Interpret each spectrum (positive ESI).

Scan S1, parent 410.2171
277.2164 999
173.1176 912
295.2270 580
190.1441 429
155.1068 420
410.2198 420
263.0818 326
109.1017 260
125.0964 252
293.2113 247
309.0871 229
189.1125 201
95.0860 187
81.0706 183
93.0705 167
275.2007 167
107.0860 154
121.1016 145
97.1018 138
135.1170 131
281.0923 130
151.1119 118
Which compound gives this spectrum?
Formula only (level 4): C21H31NO7, [M+H]+. Retention 359 s.
Peak formulas, by exact mass: 410.2198: C21H32NO7+ (precursor) | 295.2270: C18H31O3+ | 293.2113: C18H29O3+ | 277.2164: C18H29O2+ | 275.2007: C18H27O2+ | 190.1441: C9H20NO3+ | 189.1125: C9H17O4+ | 173.1176: C9H17O3+ | 155.1068: C9H15O2+ | 151.1119: C10H15O+ | 135.1170: C10H15+ | 125.0964: C8H13O+ | 121.1016: C9H13+ | 109.1017: C8H13+ | 107.0860: C8H11+ | 97.1018: C7H13+ | 95.0860: C7H11+ | 93.0705: C7H9+ | 81.0706: C6H9+

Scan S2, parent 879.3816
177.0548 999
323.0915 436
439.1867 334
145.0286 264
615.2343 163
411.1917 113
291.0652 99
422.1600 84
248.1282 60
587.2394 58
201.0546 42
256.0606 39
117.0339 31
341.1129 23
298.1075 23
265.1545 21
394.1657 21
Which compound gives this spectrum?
Unknown. Retention 360 s.

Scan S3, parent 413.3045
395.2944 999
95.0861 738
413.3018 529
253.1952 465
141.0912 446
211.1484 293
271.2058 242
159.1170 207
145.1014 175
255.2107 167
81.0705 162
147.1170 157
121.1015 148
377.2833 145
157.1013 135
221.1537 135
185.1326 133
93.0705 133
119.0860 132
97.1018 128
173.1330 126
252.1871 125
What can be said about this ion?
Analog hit: 9-acetyl-17-hydroxy-10,14-dimethyl-20-oxahexacyclo[11.9.0.0<2,10>.0<4,9>.0<14, 19>.0<19,21>]docosane | CC(=O)C12CCCCC1CC1C3CC4OC45CC(O)CCC5(C)C3CCC12C | [M+H-H2O]+ | delta +44.0262 | +C2H4O. That gives C27H41O3+. The scaffold is a hypothesis. Retention 362 s.
Peak formulas, by exact mass: 413.3018: C27H41O3+ (precursor) | 395.2944: C27H39O2+ loss of H2O | 377.2833: C27H37O+ loss of 2 H2O | 271.2058: C19H27O+ | 221.1537: C14H21O2+ | 211.1484: C16H19+ | 185.1326: C14H17+ | 173.1330: C13H17+ | 159.1170: C12H15+ | 157.1013: C12H13+ | 147.1170: C11H15+ | 145.1014: C11H13+ | 121.1015: C9H13+ | 119.0860: C9H11+ | 95.0861: C7H11+ | 93.0705: C7H9+ | 81.0705: C6H9+

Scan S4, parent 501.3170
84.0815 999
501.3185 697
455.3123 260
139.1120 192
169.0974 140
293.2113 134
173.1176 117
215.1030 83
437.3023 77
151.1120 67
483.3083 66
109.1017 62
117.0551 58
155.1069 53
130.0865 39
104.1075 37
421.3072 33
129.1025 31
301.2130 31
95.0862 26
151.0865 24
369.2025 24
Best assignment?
Ion C25H45N2O8+; neutral C25H44N2O8, RDBE 5; structure open. Retention 367 s.
Peak formulas, by exact mass: 501.3185: C25H45N2O8+ (precursor) | 483.3083: C25H43N2O7+ loss of H2O | 455.3123: C24H43N2O6+ loss of CH2O2 | 437.3023: C24H41N2O5+ loss of CH2O2 + H2O | 293.2113: C18H29O3+ | 215.1030: C9H15N2O4+ | 173.1176: C9H17O3+ | 169.0974: C8H13N2O2+ | 155.1069: C9H15O2+ | 151.1120: C10H15O+ | 139.1120: C9H15O+ | 117.0551: C5H9O3+ | 109.1017: C8H13+ | 84.0815: C5H10N+

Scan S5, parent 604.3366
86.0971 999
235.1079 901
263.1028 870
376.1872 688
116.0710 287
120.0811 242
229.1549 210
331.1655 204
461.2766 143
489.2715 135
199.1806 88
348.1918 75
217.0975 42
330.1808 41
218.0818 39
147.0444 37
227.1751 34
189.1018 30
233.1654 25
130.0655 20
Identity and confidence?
C30H46N5O8+; most likely C30H45N5O8 as [M+H]+. No structure assigned. Confidence 0.97. Retention 369 s.
Peak formulas, by exact mass: 489.2715: C25H37N4O6+ | 461.2766: C24H37N4O5+ | 376.1872: C19H26N3O5+ | 348.1918: C18H26N3O4+ | 331.1655: C18H23N2O4+ | 330.1808: C18H24N3O3+ | 263.1028: C13H15N2O4+ | 235.1079: C12H15N2O3+ | 229.1549: C11H21N2O3+ | 217.0975: C12H13N2O2+ | 199.1806: C11H23N2O+ | 120.0811: C8H10N+ | 116.0710: C5H10NO2+ | 86.0971: C5H12N+

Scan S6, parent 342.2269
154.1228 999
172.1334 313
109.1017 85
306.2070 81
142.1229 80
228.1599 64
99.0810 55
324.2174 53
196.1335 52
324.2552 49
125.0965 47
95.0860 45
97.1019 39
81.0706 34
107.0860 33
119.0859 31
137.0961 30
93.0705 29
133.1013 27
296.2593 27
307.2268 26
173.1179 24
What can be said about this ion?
C18H32NO5+; most likely C18H31NO5 as [M+H]+. No structure assigned. Confidence 0.94. Retention 373 s.
Chance of each structure for C18H31NO5 [M+H]+: O=C(O)CCCCCCCC(=O)NCC1(CC(=O)O)CCCCC1 (in silico): 12% | not listed: 88%
Peak formulas, by exact mass: 324.2174: C18H30NO4+ loss of H2O | 306.2070: C18H28NO3+ loss of 2 H2O | 228.1599: C12H22NO3+ | 196.1335: C11H18NO2+ | 172.1334: C9H18NO2+ | 154.1228: C9H16NO+ | 142.1229: C8H16NO+ | 125.0965: C8H13O+ | 109.1017: C8H13+ | 99.0810: C6H11O+ | 95.0860: C7H11+

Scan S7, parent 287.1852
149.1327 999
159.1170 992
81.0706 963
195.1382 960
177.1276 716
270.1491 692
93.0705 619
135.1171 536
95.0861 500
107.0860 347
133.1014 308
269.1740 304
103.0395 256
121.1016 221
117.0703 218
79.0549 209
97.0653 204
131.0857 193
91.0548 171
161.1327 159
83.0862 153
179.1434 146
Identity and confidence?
Ion formula C15H27O5+; adduct and structure open. Confidence 0.97. Retention 378 s.
Peak formulas, by exact mass: 269.1740: C15H25O4+ loss of H2O | 195.1382: C12H19O2+ loss of C3H8O3 | 179.1434: C12H19O+ | 177.1276: C12H17O+ | 161.1327: C12H17+ | 159.1170: C12H15+ | 149.1327: C11H17+ | 135.1171: C10H15+ | 133.1014: C10H13+ | 131.0857: C10H11+ | 121.1016: C9H13+ | 117.0703: C9H9+ | 107.0860: C8H11+ | 103.0395: C4H7O3+ | 97.0653: C6H9O+ | 95.0861: C7H11+ | 93.0705: C7H9+ | 91.0548: C7H7+ | 83.0862: C6H11+ | 81.0706: C6H9+ | 79.0549: C6H7+

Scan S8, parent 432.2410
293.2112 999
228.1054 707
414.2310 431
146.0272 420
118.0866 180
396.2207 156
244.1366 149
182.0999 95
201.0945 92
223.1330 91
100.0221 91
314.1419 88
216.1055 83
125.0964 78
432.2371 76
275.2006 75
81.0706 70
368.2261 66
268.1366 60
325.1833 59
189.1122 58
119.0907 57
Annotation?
C21H38NO6S+; most likely C21H37NO6S as [M+H]+. No structure assigned. Confidence 0.91. Retention 378 s.
Chance of each structure for C21H37NO6S [M+H]+: CCCCCC(O)C(C=CC(=O)CCCCCCCC(=O)O)SCC(N)C(=O)O (in silico): 13% | CCCCCC1OC1C(CC(=O)CCCCCCCC(=O)O)SCC(N)C(=O)O (in silico): 7% | not listed: 80%
Peak formulas, by exact mass: 414.2310: C21H36NO5S+ loss of H2O | 396.2207: C21H34NO4S+ loss of 2 H2O | 368.2261: C20H34NO3S+ loss of CH2O2 + H2O | 325.1833: C18H29O3S+ | 314.1419: C15H24NO4S+ | 293.2112: C18H29O3+ | 275.2006: C18H27O2+ | 268.1366: C14H22NO2S+ | 244.1366: C12H22NO2S+ | 228.1054: C11H18NO2S+ | 223.1330: C13H19O3+ | 216.1055: C10H18NO2S+ | 201.0945: C10H17O2S+ | 189.1122: C9H17O4+ | 182.0999: C10H16NS+ | 146.0272: C5H8NO2S+ | 125.0964: C8H13O+ | 118.0866: C5H12NO2+ | 100.0221: C4H6NS+ | 81.0706: C6H9+

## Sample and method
Species: Mus musculus
MS platform: Q Exactive
Preparation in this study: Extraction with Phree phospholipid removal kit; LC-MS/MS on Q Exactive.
Study design: Non-targeted metabolomics of mouse fecal and plasma samples from a prebiotic (inulin) feeding study.
Treatment: inulin prebiotic
Extract: Phree phospholipid removal kit
Material: feces
Title: Plasma and Fecal Samples
Accession: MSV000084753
